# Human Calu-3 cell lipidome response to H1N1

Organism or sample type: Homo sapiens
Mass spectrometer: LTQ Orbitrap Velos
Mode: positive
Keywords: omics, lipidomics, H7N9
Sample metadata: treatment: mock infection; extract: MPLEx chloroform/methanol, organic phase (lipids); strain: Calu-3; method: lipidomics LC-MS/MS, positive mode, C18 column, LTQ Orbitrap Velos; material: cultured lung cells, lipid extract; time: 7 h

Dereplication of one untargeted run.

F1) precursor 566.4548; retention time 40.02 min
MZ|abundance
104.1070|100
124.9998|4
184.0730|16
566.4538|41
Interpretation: Peaks explained: 184.0730 C5H15NO4P+, 104.1070 C5H14NO+. Ion formula C30H65NO6P+; adduct and structure open. Estimated probability 1.00.

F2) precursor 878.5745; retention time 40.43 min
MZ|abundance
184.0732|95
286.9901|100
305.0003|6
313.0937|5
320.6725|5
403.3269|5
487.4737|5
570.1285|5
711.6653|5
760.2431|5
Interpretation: Peaks explained: 487.4737 C30H63O4+, 184.0732 C5H15NO4P+. Fragments are those of a phosphatidylcholine. Mass fits PC 44:12, C52H80NO8P, as [M+H]+.

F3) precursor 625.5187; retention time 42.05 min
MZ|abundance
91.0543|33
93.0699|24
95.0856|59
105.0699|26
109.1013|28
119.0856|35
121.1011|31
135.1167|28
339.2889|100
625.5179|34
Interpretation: Peaks explained: 339.2889 C21H39O3+, 95.0856 C7H11+. Likely formula C41H70O5 ([M+H-H2O]+, ion C41H69O4+). Estimated probability 0.98.

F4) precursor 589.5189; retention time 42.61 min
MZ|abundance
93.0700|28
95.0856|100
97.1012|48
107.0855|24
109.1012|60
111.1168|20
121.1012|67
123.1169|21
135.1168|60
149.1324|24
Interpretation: Assigned ions: 135.1168 C10H15+, 121.1012 C9H13+, 109.1012 C8H13+, 95.0856 C7H11+. Ion formula C38H69O4+; adduct and structure open. Estimated probability 0.99.

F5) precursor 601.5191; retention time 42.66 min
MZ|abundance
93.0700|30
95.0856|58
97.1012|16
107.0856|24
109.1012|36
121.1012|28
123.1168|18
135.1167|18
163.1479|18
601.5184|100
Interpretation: Fragment formulas: 109.1012 C8H13+, 95.0856 C7H11+, 93.0700 C7H9+. Likely formula C39H70O5 ([M+H-H2O]+, ion C39H69O4+). Estimated probability 0.96.

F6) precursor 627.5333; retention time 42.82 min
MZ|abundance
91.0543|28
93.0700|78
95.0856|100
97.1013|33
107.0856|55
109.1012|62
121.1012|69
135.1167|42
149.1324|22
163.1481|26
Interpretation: Assigned ions: 95.0856 C7H11+, 93.0700 C7H9+. Likely formula C41H72O5 ([M+H-H2O]+, ion C41H71O4+). Estimated probability 0.99.

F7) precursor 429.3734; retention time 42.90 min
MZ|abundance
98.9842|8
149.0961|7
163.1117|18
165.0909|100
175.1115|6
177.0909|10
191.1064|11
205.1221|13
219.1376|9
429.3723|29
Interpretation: Assigned ions: 205.1221 C13H17O2+, 191.1064 C12H15O2+, 165.0909 C10H13O2+, 163.1117 C11H15O+. Ion formula C29H49O2+; adduct and structure open. Class: Prenol lipids. Estimated probability 0.99.

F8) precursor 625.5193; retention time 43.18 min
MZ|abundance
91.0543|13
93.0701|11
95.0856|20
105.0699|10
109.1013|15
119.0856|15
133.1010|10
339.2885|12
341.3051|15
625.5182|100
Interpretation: Main product ions: 119.0856 C9H11+, 109.1013 C8H13+, 95.0856 C7H11+. Likely formula C41H70O5 ([M+H-H2O]+, ion C41H69O4+). Class: Glycerolipids. Estimated probability 0.96.

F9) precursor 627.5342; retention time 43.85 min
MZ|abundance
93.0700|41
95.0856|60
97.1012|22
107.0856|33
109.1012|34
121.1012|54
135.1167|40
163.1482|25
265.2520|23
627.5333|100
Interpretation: Assigned ions: 121.1012 C9H13+, 95.0856 C7H11+. Likely formula C41H72O5 ([M+H-H2O]+, ion C41H71O4+). Estimated probability 0.99.

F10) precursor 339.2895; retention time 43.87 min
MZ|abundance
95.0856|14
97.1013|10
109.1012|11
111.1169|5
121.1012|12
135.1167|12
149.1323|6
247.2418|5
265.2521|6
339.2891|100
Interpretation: Main product ions: 149.1323 C11H17+, 135.1167 C10H15+, 121.1012 C9H13+, 109.1012 C8H13+, 97.1013 C7H13+, 95.0856 C7H11+. Ion formula C21H39O3+; adduct and structure open. Estimated probability 1.00.

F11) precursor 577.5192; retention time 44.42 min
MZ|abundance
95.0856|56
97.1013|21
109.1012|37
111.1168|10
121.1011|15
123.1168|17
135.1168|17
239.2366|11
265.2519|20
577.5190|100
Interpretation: Fragments: 265.2519 C18H33O+, 135.1168 C10H15+, 123.1168 C9H15+, 109.1012 C8H13+, 97.1013 C7H13+, 95.0856 C7H11+. Ion formula C37H69O4+; adduct and structure open. Estimated probability 1.00.

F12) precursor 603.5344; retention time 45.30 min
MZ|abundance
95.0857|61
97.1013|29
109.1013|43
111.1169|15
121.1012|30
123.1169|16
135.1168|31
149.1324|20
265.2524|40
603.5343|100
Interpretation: Assigned ions: 265.2524 C18H33O+, 135.1168 C10H15+, 109.1013 C8H13+, 95.0857 C7H11+. Likely formula C39H72O5 ([M+H-H2O]+, ion C39H71O4+). Class: Glycerolipids. Estimated probability 0.96.

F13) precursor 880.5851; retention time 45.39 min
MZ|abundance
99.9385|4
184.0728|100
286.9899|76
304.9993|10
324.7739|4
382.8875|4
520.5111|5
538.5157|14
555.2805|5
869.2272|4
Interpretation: Fragment formulas: 520.5111 C34H66NO2+, 184.0728 C5H15NO4P+. Level 3: PC 44:11 | C52H82NO8P | [M+H]+. Only the total of carbons and double bonds is known.

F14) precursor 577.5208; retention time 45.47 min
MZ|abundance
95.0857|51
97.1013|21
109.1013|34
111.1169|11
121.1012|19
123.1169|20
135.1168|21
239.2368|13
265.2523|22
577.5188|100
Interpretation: Peaks explained: 109.1013 C8H13+, 95.0857 C7H11+. Ion formula C37H69O4+; adduct and structure open. Estimated probability 1.00.

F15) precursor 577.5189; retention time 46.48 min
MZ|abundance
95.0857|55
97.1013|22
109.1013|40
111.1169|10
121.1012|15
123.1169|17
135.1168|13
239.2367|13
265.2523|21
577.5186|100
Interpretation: Assigned ions: 109.1013 C8H13+, 95.0857 C7H11+. Ion formula C37H69O4+; adduct and structure open. Class: Glycerolipids. Estimated probability 1.00.

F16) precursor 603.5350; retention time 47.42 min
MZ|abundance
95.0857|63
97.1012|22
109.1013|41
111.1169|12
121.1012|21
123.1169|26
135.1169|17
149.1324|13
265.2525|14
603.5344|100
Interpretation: Peaks explained: 109.1013 C8H13+, 95.0857 C7H11+. Likely formula C39H72O5 ([M+H-H2O]+, ion C39H71O4+). Estimated probability 0.91.

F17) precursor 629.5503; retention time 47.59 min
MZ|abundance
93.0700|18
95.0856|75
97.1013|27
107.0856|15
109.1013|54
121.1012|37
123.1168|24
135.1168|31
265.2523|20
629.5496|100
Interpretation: Peaks explained: 135.1168 C10H15+, 123.1168 C9H15+, 121.1012 C9H13+, 109.1013 C8H13+, 97.1013 C7H13+, 95.0856 C7H11+. Ion formula probably C41H73O4+.

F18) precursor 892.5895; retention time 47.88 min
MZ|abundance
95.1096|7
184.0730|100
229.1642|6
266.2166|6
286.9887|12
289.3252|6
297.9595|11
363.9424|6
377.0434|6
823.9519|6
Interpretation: Level 4: C53H83NO8P+.

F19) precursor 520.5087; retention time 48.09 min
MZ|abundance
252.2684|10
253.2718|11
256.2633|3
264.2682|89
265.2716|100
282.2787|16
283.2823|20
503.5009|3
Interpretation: Fragment formulas: 282.2787 C18H36NO+, 264.2682 C18H34N+, 252.2684 C17H34N+. Lipid: Cer 18:1;O2/16:0 (C34H67NO3, [M+H-H2O]+).

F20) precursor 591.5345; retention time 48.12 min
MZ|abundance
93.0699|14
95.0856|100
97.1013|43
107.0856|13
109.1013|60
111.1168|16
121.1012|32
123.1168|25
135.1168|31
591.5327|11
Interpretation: Peaks explained: 135.1168 C10H15+, 123.1168 C9H15+, 121.1012 C9H13+, 109.1013 C8H13+, 97.1013 C7H13+, 95.0856 C7H11+. Likely formula C38H72O5 ([M+H-H2O]+, ion C38H71O4+). Estimated probability 0.93.

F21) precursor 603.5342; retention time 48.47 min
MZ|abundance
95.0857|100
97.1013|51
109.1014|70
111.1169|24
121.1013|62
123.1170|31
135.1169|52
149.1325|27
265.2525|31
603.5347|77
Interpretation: Peaks explained: 121.1013 C9H13+, 109.1014 C8H13+, 95.0857 C7H11+. Likely formula C39H72O5 ([M+H-H2O]+, ion C39H71O4+). Class: Glycerolipids. Estimated probability 0.96.

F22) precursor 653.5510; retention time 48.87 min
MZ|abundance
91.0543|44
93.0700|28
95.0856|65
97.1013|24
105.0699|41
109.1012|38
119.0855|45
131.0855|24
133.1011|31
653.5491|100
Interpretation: Fragments: 119.0855 C9H11+, 95.0856 C7H11+, 91.0543 C7H7+. Ion formula C43H73O4+; adduct and structure open. Estimated probability 0.98.

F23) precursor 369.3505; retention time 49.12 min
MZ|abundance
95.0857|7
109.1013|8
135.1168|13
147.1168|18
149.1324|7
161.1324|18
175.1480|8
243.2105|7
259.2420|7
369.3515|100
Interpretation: Ion formula C27H45+; adduct and structure open. Estimated probability 1.00.

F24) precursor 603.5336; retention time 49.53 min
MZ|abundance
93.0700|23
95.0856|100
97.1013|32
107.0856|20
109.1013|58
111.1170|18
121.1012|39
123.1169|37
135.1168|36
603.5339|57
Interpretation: Main product ions: 123.1169 C9H15+, 121.1012 C9H13+, 109.1013 C8H13+, 95.0856 C7H11+. Likely formula C39H72O5 ([M+H-H2O]+, ion C39H71O4+). Estimated probability 0.91.

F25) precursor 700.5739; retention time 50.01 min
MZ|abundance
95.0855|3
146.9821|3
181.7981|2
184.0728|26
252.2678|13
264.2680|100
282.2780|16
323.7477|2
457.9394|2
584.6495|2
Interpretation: Fragment formulas: 282.2780 C18H36NO+, 264.2680 C18H34N+. HexCer 18:1;O2/16:0, C40H77NO8, [M+H]+; hexosylceramide by its class-specific fragments. Double-bond positions are not determined.

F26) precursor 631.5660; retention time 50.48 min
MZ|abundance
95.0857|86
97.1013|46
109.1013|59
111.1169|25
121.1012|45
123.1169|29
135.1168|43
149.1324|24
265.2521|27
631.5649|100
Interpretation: Assigned ions: 135.1168 C10H15+, 123.1169 C9H15+, 121.1012 C9H13+, 109.1013 C8H13+, 97.1013 C7H13+, 95.0857 C7H11+. Ion formula probably C41H75O4+.

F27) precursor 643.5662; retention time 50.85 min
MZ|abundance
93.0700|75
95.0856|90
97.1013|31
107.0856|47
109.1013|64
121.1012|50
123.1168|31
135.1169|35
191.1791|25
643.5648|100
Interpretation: Fragment formulas: 109.1013 C8H13+, 95.0856 C7H11+, 93.0700 C7H9+. Ion formula probably C42H75O4+.

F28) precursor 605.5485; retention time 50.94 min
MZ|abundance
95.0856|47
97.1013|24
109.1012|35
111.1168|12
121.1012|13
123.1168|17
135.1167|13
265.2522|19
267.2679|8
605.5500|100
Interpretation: Assigned ions: 265.2522 C18H33O+, 109.1012 C8H13+, 97.1013 C7H13+, 95.0856 C7H11+. Ion formula C39H73O4+; adduct and structure open. Estimated probability 1.00.

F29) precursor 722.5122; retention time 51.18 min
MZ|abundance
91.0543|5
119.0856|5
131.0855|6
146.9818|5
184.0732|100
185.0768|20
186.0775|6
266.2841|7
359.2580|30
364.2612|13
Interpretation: Ion formula C41H73NO7P+; adduct and structure open. Class: Glycerophospholipids. Estimated probability 1.00.

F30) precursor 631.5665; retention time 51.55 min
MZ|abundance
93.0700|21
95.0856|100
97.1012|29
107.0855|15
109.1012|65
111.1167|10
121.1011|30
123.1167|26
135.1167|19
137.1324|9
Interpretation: Main product ions: 109.1012 C8H13+, 95.0856 C7H11+. Ion formula probably C41H75O4+.

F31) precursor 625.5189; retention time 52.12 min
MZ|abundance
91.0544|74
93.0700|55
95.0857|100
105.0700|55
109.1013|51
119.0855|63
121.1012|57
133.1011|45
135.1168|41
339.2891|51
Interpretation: Fragment formulas: 119.0855 C9H11+, 95.0857 C7H11+, 91.0544 C7H7+. Likely formula C41H70O5 ([M+H-H2O]+, ion C41H69O4+). Estimated probability 0.98.

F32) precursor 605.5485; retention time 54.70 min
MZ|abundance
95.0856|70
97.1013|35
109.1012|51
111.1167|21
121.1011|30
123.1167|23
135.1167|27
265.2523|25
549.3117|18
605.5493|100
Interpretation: Likely formula C39H74O5 ([M+H-H2O]+, ion C39H73O4+). Class: Glycerolipids. Estimated probability 0.94.

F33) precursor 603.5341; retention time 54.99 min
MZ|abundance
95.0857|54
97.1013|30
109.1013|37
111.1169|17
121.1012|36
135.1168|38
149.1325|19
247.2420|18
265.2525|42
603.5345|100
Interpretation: Main product ions: 265.2525 C18H33O+, 135.1168 C10H15+, 95.0857 C7H11+. Ion formula C39H71O4+; adduct and structure open. Estimated probability 1.00.

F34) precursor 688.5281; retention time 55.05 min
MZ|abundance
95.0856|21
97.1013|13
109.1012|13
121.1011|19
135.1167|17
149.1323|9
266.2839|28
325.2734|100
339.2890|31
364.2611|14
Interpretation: Fragments: 339.2890 C21H39O3+, 325.2734 C20H37O3+, 266.2839 C18H36N+, 135.1167 C10H15+, 121.1011 C9H13+, 95.0856 C7H11+. Likely formula C38H74NO7P ([M+H]+, ion C38H75NO7P+). Estimated probability 0.98.

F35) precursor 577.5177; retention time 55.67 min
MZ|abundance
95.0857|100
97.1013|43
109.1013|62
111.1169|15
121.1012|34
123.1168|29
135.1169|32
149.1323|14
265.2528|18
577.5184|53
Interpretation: Main product ions: 109.1013 C8H13+, 97.1013 C7H13+, 95.0857 C7H11+. Ion formula C37H69O4+; adduct and structure open. Class: Glycerolipids. Estimated probability 1.00.

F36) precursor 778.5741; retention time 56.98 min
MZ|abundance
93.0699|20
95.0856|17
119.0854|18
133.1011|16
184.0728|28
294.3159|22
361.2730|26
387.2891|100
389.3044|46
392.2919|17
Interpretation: Fragment formulas: 389.3044 C25H41O3+, 387.2891 C25H39O3+. Ion formula C45H81NO7P+; adduct and structure open. Estimated probability 1.00.

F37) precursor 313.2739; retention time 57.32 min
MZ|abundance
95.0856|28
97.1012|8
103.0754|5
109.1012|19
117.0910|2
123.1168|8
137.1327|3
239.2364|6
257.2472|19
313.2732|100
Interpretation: Fragments: 257.2472 C16H33O2+, 239.2364 C16H31O+, 123.1168 C9H15+, 109.1012 C8H13+, 97.1012 C7H13+, 95.0856 C7H11+. Ion formula C19H37O3+; adduct and structure open. Estimated probability 1.00.

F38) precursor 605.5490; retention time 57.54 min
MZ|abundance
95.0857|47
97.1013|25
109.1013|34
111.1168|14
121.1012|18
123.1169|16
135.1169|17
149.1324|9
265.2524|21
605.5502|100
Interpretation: Main product ions: 265.2524 C18H33O+, 109.1013 C8H13+, 97.1013 C7H13+, 95.0857 C7H11+. Likely formula C39H74O5 ([M+H-H2O]+, ion C39H73O4+). Estimated probability 0.95.
